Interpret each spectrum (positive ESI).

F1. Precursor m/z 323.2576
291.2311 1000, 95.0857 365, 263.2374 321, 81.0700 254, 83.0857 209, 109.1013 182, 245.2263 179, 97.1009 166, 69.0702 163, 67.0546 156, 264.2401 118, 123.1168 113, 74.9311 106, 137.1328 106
Ion formula C20H35O3+; adduct and structure open. (p = 1.00). Eluted at 441 s.
Annotated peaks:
291.2311 C19H31O2+ (CH4O lost)
263.2374 C18H31O+ (C2H4O2 lost)
245.2263 C18H29+ (C2H6O3 lost)
137.1328 C10H17+
123.1168 C9H15+
109.1013 C8H13+
97.1009 C7H13+
95.0857 C7H11+
83.0857 C6H11+
81.0700 C6H9+
69.0702 C5H9+
67.0546 C5H7+

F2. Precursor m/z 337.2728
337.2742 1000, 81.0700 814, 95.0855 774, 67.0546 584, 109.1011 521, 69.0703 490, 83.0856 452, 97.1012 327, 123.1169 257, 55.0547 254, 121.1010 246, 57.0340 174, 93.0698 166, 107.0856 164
[M+H-H2O]+ of MG 18:2, C21H38O4. (p = 0.91). Eluted at 442 s.
Annotated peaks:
337.2742 precursor
123.1169 C9H15+
121.1010 C9H13+
109.1011 C8H13+
107.0856 C8H11+
97.1012 C7H13+
95.0855 C7H11+
93.0698 C7H9+
83.0856 C6H11+
81.0700 C6H9+
69.0703 C5H9+
67.0546 C5H7+
57.0340 C3H5O+
55.0547 C4H7+

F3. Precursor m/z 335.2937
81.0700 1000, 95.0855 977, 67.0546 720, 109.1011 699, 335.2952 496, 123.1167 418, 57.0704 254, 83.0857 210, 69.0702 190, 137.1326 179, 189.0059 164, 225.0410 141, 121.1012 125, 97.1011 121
Ion formula C22H39O2+; adduct and structure open. (p = 1.00). Eluted at 450 s.
Annotated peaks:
335.2952 precursor
137.1326 C10H17+
123.1167 C9H15+
121.1012 C9H13+
109.1011 C8H13+
97.1011 C7H13+
95.0855 C7H11+
83.0857 C6H11+
81.0700 C6H9+
69.0702 C5H9+
67.0546 C5H7+
57.0704 C4H9+

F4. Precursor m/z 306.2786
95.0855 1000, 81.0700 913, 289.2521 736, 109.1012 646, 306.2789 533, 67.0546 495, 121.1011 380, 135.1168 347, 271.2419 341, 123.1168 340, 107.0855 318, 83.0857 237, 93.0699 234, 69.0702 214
Ion formula C20H36NO+; adduct and structure open. (p = 0.99). Eluted at 454 s.
Annotated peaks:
306.2789 precursor
289.2521 C20H33O+ (NH3 lost)
271.2419 C20H31+ (H2O + NH3 lost)
135.1168 C10H15+
123.1168 C9H15+
121.1011 C9H13+
109.1012 C8H13+
107.0855 C8H11+
95.0855 C7H11+
93.0699 C7H9+
83.0857 C6H11+
81.0700 C6H9+
69.0702 C5H9+
67.0546 C5H7+

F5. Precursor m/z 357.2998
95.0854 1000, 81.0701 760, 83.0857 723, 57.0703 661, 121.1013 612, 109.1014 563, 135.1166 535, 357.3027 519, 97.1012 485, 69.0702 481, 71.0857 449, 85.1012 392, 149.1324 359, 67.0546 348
C21H40O4, seen as [M+H]+: MG 18:1. Eluted at 455 s.
Annotated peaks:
357.3027 precursor
149.1324 C11H17+
135.1166 C10H15+
121.1013 C9H13+
109.1014 C8H13+
97.1012 C7H13+
95.0854 C7H11+
85.1012 C6H13+
83.0857 C6H11+
81.0701 C6H9+
71.0857 C5H11+
69.0702 C5H9+
67.0546 C5H7+
57.0703 C4H9+

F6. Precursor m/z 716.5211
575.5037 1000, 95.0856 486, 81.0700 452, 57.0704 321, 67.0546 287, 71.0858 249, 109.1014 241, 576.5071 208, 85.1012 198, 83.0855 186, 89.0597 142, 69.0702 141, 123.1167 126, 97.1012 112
Lipid: PE 34:2 (C39H74NO8P, [M+H]+). Eluted at 457 s.
Annotated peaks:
575.5037 C37H67O4+
123.1167 C9H15+
109.1014 C8H13+
97.1012 C7H13+
95.0856 C7H11+
85.1012 C6H13+
83.0855 C6H11+
81.0700 C6H9+
71.0858 C5H11+
69.0702 C5H9+
67.0546 C5H7+
57.0704 C4H9+

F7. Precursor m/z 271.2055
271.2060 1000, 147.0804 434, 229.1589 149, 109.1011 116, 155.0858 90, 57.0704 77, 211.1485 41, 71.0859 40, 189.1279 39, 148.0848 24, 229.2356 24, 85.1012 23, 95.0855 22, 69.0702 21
Ion formula C19H27O+; adduct and structure open. (p = 0.99). Eluted at 461 s.
Annotated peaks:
271.2060 precursor
229.1589 C16H21O+ (C3H6 lost)
211.1485 C16H19+ (C3H8O lost)
189.1279 C13H17O+ (C6H10 lost)
155.0858 C12H11+
147.0804 C10H11O+
109.1011 C8H13+
95.0855 C7H11+
85.1012 C6H13+
71.0859 C5H11+
69.0702 C5H9+
57.0704 C4H9+

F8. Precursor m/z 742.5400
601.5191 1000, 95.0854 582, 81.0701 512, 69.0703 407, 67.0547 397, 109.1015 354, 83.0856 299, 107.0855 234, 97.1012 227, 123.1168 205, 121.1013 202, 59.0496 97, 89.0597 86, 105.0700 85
Level 3: PE 36:3 | C41H76NO8P | [M+H]+. Eluted at 461 s.
Annotated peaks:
601.5191 C39H69O4+
123.1168 C9H15+
121.1013 C9H13+
109.1015 C8H13+
107.0855 C8H11+
105.0700 C8H9+
97.1012 C7H13+
95.0854 C7H11+
83.0856 C6H11+
81.0701 C6H9+
69.0703 C5H9+
67.0547 C5H7+
59.0496 C3H7O+

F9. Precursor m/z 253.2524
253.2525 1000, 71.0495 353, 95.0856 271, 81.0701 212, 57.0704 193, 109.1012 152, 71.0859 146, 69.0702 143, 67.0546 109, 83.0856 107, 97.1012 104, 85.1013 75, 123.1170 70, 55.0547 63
Level 3: related to the [M+H-H2O]+ ion of stearic acid, CCCCCCCCCCCCCCCCCC(=O)O, with -CH2 (-14.0157 Da). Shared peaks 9, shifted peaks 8. That gives C17H33O+. The formula is firmer than the structure. Eluted at 462 s.
Annotated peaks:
253.2525 precursor
123.1170 C9H15+
109.1012 C8H13+
97.1012 C7H13+
95.0856 C7H11+
85.1013 C6H13+
83.0856 C6H11+
81.0701 C6H9+
71.0859 C5H11+
71.0495 C4H7O+
69.0702 C5H9+
67.0546 C5H7+
57.0704 C4H9+
55.0547 C4H7+

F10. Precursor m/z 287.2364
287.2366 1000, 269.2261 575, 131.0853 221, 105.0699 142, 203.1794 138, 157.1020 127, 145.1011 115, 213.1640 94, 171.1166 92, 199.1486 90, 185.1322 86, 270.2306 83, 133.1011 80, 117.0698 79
Ion formula C20H31O+; adduct and structure open. (p = 1.00). Eluted at 473 s.
Annotated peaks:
287.2366 precursor
269.2261 C20H29+ (H2O lost)
213.1640 C16H21+ (C4H10O lost)
203.1794 C15H23+ (C5H8O lost)
199.1486 C15H19+ (C5H12O lost)
185.1322 C14H17+
171.1166 C13H15+
157.1020 C12H13+
145.1011 C11H13+
133.1011 C10H13+
131.0853 C10H11+
117.0698 C9H9+
105.0699 C8H9+

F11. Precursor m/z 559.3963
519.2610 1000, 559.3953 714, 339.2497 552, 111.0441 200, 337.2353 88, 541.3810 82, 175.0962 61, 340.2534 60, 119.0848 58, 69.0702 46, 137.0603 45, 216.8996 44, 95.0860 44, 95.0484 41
Not annotated. Eluted at 476 s.

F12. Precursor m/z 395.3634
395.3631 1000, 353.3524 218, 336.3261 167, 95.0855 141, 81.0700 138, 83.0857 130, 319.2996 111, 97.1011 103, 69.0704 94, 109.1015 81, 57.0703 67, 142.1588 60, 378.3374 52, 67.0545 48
Ion formula probably C24H47N2O2+. (p = 0.78). Eluted at 477 s.
Annotated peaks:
395.3631 precursor
378.3374 C24H44NO2+ (NH3 lost)
353.3524 C22H45N2O+ (C2H2O lost)
336.3261 C22H42NO+ (C2H5NO lost)
319.2996 C22H39O+ (C2H8N2O lost)
142.1588 C9H20N+
109.1015 C8H13+
97.1011 C7H13+
95.0855 C7H11+
83.0857 C6H11+
81.0700 C6H9+
69.0704 C5H9+
67.0545 C5H7+
57.0703 C4H9+

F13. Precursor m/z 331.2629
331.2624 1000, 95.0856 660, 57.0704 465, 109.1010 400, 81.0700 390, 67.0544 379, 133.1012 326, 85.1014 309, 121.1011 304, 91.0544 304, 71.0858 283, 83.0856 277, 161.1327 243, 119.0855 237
Ion formula C22H35O2+; adduct and structure open. (p = 0.99). Eluted at 481 s.
Annotated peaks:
331.2624 precursor
161.1327 C12H17+
133.1012 C10H13+
121.1011 C9H13+
119.0855 C9H11+
109.1010 C8H13+
95.0856 C7H11+
91.0544 C7H7+
85.1014 C6H13+
83.0856 C6H11+
81.0700 C6H9+
71.0858 C5H11+
67.0544 C5H7+
57.0704 C4H9+

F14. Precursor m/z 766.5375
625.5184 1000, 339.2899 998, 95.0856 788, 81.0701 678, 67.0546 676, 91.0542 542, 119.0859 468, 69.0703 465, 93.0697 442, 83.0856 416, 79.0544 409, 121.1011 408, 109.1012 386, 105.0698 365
Fragments are those of a phosphatidylethanolamine. Mass fits PE 38:5, C43H76NO8P, as [M+H]+. Eluted at 486 s.
Annotated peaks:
625.5184 C41H69O4+
339.2899 C21H39O3+
121.1011 C9H13+
119.0859 C9H11+
109.1012 C8H13+
105.0698 C8H9+
95.0856 C7H11+
93.0697 C7H9+
91.0542 C7H7+
83.0856 C6H11+
81.0701 C6H9+
79.0544 C6H7+
69.0703 C5H9+
67.0546 C5H7+

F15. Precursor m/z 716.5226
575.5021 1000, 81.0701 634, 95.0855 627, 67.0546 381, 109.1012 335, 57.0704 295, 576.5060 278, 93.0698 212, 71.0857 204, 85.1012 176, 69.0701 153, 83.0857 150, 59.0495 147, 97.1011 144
Level 3: PE 34:2 | C39H74NO8P | [M+H]+. Eluted at 490 s.
Annotated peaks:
575.5021 C37H67O4+
109.1012 C8H13+
97.1011 C7H13+
95.0855 C7H11+
93.0698 C7H9+
85.1012 C6H13+
83.0857 C6H11+
81.0701 C6H9+
71.0857 C5H11+
69.0701 C5H9+
67.0546 C5H7+
59.0495 C3H7O+
57.0704 C4H9+

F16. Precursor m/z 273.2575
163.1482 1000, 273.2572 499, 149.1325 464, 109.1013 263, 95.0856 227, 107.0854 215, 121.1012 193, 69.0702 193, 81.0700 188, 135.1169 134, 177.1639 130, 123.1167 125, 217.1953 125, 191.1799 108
Ion formula C20H33+; adduct and structure open. (p = 1.00). Eluted at 490 s.
Annotated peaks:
273.2572 precursor
217.1953 C16H25+ (C4H8 lost)
191.1799 C14H23+ (C6H10 lost)
177.1639 C13H21+ (C7H12 lost)
163.1482 C12H19+
149.1325 C11H17+
135.1169 C10H15+
123.1167 C9H15+
121.1012 C9H13+
109.1013 C8H13+
107.0854 C8H11+
95.0856 C7H11+
81.0700 C6H9+
69.0702 C5H9+

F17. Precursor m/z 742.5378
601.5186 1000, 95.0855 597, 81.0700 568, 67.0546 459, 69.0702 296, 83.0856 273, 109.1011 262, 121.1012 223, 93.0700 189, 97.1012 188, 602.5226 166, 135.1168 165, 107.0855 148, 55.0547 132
Level 3: PE 36:3 | C41H76NO8P | [M+H]+. Eluted at 492 s.
Annotated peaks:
601.5186 C39H69O4+
135.1168 C10H15+
121.1012 C9H13+
109.1011 C8H13+
107.0855 C8H11+
97.1012 C7H13+
95.0855 C7H11+
93.0700 C7H9+
83.0856 C6H11+
81.0700 C6H9+
69.0702 C5H9+
67.0546 C5H7+
55.0547 C4H7+

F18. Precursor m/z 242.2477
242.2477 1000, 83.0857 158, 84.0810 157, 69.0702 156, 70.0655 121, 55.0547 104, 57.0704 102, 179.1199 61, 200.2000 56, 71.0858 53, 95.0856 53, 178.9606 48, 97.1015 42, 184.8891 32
Ion formula C15H32NO+; adduct and structure open. (p = 1.00). Eluted at 492 s.
Annotated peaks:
242.2477 precursor
200.2000 C12H26NO+ (C3H6 lost)
97.1015 C7H13+
95.0856 C7H11+
84.0810 C5H10N+
83.0857 C6H11+
71.0858 C5H11+
70.0655 C4H8N+
69.0702 C5H9+
57.0704 C4H9+
55.0547 C4H7+

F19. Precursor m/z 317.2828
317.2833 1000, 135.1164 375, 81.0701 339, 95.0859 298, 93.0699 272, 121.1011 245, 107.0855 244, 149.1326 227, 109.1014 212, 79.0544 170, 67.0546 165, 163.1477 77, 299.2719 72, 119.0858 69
Ion formula C22H37O+; adduct and structure open. (p = 1.00). Eluted at 493 s.
Annotated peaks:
317.2833 precursor
163.1477 C12H19+
149.1326 C11H17+
135.1164 C10H15+
121.1011 C9H13+
119.0858 C9H11+
109.1014 C8H13+
107.0855 C8H11+
95.0859 C7H11+
93.0699 C7H9+
81.0701 C6H9+
79.0544 C6H7+
67.0546 C5H7+

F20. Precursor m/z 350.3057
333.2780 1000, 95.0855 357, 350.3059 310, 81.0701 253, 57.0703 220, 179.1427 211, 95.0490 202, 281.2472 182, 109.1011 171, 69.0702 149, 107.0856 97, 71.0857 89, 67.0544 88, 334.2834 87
Ion formula C22H40NO2+; adduct and structure open. (p = 1.00). Eluted at 495 s.
Annotated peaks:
350.3059 precursor
333.2780 C22H37O2+ (NH3 lost)
281.2472 C18H33O2+ (C4H7N lost)
179.1427 C12H19O+
109.1011 C8H13+
107.0856 C8H11+
95.0855 C7H11+
95.0490 C6H7O+
81.0701 C6H9+
71.0857 C5H11+
69.0702 C5H9+
67.0544 C5H7+
57.0703 C4H9+

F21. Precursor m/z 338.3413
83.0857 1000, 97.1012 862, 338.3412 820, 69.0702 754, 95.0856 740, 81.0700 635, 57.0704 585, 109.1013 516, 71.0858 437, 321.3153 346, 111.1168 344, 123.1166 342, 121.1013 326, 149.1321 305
Ion formula C22H44NO+; adduct and structure open. Class: Fatty Acyls. (p = 1.00). Eluted at 499 s.
Annotated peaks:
338.3412 precursor
321.3153 C22H41O+ (NH3 lost)
149.1321 C11H17+
123.1166 C9H15+
121.1013 C9H13+
111.1168 C8H15+
109.1013 C8H13+
97.1012 C7H13+
95.0856 C7H11+
83.0857 C6H11+
81.0700 C6H9+
71.0858 C5H11+
69.0702 C5H9+
57.0704 C4H9+

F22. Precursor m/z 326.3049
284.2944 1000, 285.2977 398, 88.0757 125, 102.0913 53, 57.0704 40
Ion formula C20H40NO2+; adduct and structure open. (p = 0.99). Eluted at 500 s.
Annotated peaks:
284.2944 C18H38NO+ (C2H2O lost)
102.0913 C5H12NO+
88.0757 C4H10NO+

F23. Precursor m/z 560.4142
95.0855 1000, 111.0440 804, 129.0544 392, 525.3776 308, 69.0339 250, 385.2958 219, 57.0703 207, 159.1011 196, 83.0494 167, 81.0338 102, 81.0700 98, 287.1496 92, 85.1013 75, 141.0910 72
Ion C30H58NO8+, likely [M+NH4]+ of C30H54O8; structure open. (p = 0.99). Eluted at 503 s.
Annotated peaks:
525.3776 C30H53O7+ (H2O + NH3 lost)
385.2958 C22H41O5+
287.1496 C14H23O6+
159.1011 C8H15O3+
141.0910 C8H13O2+
129.0544 C6H9O3+
111.0440 C6H7O2+
95.0855 C7H11+
85.1013 C6H13+
83.0494 C5H7O+
81.0700 C6H9+
81.0338 C5H5O+
69.0339 C4H5O+
57.0703 C4H9+

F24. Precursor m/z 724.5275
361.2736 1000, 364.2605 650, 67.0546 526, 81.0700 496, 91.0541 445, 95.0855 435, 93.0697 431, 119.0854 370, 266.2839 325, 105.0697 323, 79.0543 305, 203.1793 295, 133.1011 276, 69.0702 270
Ion formula C41H75NO7P+; adduct and structure open. (p = 1.00). Eluted at 504 s.
Annotated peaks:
364.2605 C18H39NO4P+
361.2736 C23H37O3+
266.2839 C18H36N+
203.1793 C15H23+
133.1011 C10H13+
119.0854 C9H11+
105.0697 C8H9+
95.0855 C7H11+
93.0697 C7H9+
91.0541 C7H7+
81.0700 C6H9+
79.0543 C6H7+
69.0702 C5H9+
67.0546 C5H7+

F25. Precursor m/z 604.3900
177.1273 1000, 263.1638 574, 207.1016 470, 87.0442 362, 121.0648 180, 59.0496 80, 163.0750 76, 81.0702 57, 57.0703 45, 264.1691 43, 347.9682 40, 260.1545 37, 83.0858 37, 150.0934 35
Best formula C27H54O13 as [M+NH4]+; not identified further. Eluted at 505 s.
Annotated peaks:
263.1638 C16H23O3+
207.1016 C12H15O3+
177.1273 C12H17O+
163.0750 C10H11O2+
121.0648 C8H9O+
87.0442 C4H7O2+
81.0702 C6H9+
59.0496 C3H7O+
57.0703 C4H9+

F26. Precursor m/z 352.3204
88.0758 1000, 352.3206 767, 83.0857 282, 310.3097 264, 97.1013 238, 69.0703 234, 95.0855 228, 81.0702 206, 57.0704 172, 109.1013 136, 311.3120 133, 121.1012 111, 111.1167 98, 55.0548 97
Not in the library, but it fragments like FA 18:1 amide of homoserine lactone offset by -13.9793 = +H2 -O. (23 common, 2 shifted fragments) That gives C22H41NO2 ([M+H]+). The formula is firmer than the structure. Eluted at 507 s.
Annotated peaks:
352.3206 precursor
121.1012 C9H13+
111.1167 C8H15+
109.1013 C8H13+
97.1013 C7H13+
95.0855 C7H11+
88.0758 C4H10NO+
83.0857 C6H11+
81.0702 C6H9+
69.0703 C5H9+
57.0704 C4H9+
55.0548 C4H7+

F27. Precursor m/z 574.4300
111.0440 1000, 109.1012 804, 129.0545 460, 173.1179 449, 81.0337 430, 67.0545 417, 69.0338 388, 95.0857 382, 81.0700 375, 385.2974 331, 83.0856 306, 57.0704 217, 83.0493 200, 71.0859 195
Ion C31H60NO8+, likely [M+NH4]+ of C31H56O8; structure open. (p = 0.98). Eluted at 510 s.
Annotated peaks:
173.1179 C9H17O3+
129.0545 C6H9O3+
111.0440 C6H7O2+
109.1012 C8H13+
95.0857 C7H11+
83.0856 C6H11+
83.0493 C5H7O+
81.0700 C6H9+
81.0337 C5H5O+
71.0859 C5H11+
69.0338 C4H5O+
67.0545 C5H7+
57.0704 C4H9+

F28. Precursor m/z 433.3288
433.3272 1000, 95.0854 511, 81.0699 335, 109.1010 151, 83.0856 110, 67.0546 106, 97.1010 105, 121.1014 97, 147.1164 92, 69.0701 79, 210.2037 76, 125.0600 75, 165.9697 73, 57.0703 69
Ion formula C25H46NaO4+; adduct and structure open. This ion alone may not settle the call. (p = 0.96). Eluted at 513 s.
Annotated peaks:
433.3272 precursor
147.1164 C11H15+
125.0600 C7H9O2+
121.1014 C9H13+
109.1010 C8H13+
97.1010 C7H13+
95.0854 C7H11+
83.0856 C6H11+
81.0699 C6H9+
69.0701 C5H9+
67.0546 C5H7+
57.0703 C4H9+

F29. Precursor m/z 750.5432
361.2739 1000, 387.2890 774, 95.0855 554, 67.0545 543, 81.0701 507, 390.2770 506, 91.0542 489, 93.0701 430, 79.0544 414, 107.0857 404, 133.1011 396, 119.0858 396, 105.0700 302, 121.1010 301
Tentative: PE O-38:6 (C43H76NO7P, [M+H]+). Eluted at 515 s.
Annotated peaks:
390.2770 C20H41NO4P+
387.2890 C25H39O3+
361.2739 C23H37O3+
133.1011 C10H13+
121.1010 C9H13+
119.0858 C9H11+
107.0857 C8H11+
105.0700 C8H9+
95.0855 C7H11+
93.0701 C7H9+
91.0542 C7H7+
81.0701 C6H9+
79.0544 C6H7+
67.0545 C5H7+

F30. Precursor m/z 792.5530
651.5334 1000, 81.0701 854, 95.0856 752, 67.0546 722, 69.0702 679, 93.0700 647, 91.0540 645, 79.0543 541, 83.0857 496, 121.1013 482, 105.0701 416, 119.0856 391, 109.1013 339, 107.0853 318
PE 40:6, C45H78NO8P, [M+H]+; phosphatidylethanolamine by its class-specific fragments. Eluted at 515 s.
Annotated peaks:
121.1013 C9H13+
119.0856 C9H11+
109.1013 C8H13+
107.0853 C8H11+
105.0701 C8H9+
95.0856 C7H11+
93.0700 C7H9+
91.0540 C7H7+
83.0857 C6H11+
81.0701 C6H9+
79.0543 C6H7+
69.0702 C5H9+
67.0546 C5H7+

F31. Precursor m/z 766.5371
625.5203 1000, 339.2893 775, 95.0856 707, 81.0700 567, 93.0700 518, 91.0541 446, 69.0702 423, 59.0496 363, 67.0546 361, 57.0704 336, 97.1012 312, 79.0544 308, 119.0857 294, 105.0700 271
Level 3: PE 38:5 | C43H76NO8P | [M+H]+. Eluted at 517 s.
Annotated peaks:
625.5203 C41H69O4+
339.2893 C21H39O3+
119.0857 C9H11+
105.0700 C8H9+
97.1012 C7H13+
95.0856 C7H11+
93.0700 C7H9+
91.0541 C7H7+
81.0700 C6H9+
79.0544 C6H7+
69.0702 C5H9+
67.0546 C5H7+
59.0496 C3H7O+
57.0704 C4H9+

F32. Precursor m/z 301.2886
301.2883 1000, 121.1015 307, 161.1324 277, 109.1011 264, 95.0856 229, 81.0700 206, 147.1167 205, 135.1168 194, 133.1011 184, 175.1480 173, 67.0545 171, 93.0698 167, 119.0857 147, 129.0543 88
Ion formula C22H37+; adduct and structure open. (p = 0.97). Eluted at 517 s.
Annotated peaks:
301.2883 precursor
175.1480 C13H19+
161.1324 C12H17+
147.1167 C11H15+
135.1168 C10H15+
133.1011 C10H13+
121.1015 C9H13+
119.0857 C9H11+
109.1011 C8H13+
95.0856 C7H11+
93.0698 C7H9+
81.0700 C6H9+
67.0545 C5H7+

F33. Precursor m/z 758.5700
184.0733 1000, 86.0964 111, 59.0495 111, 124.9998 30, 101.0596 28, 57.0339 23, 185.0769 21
Level 3: PC 34:2 | C42H80NO8P | [M+H]+. Eluted at 519 s.
Annotated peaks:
184.0733 C5H15NO4P+
86.0964 C5H12N+
59.0495 C3H7O+

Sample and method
Sample origin: Mus musculus
Mass spectrometer: Q Exactive
Strain: C57BL/6N
Method: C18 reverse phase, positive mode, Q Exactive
Treatment: control (no sleep deprivation)
Material: serum
Health: healthy
Extract: methanol-water (4:1)
Study: ONR Primary - plasma
MassIVE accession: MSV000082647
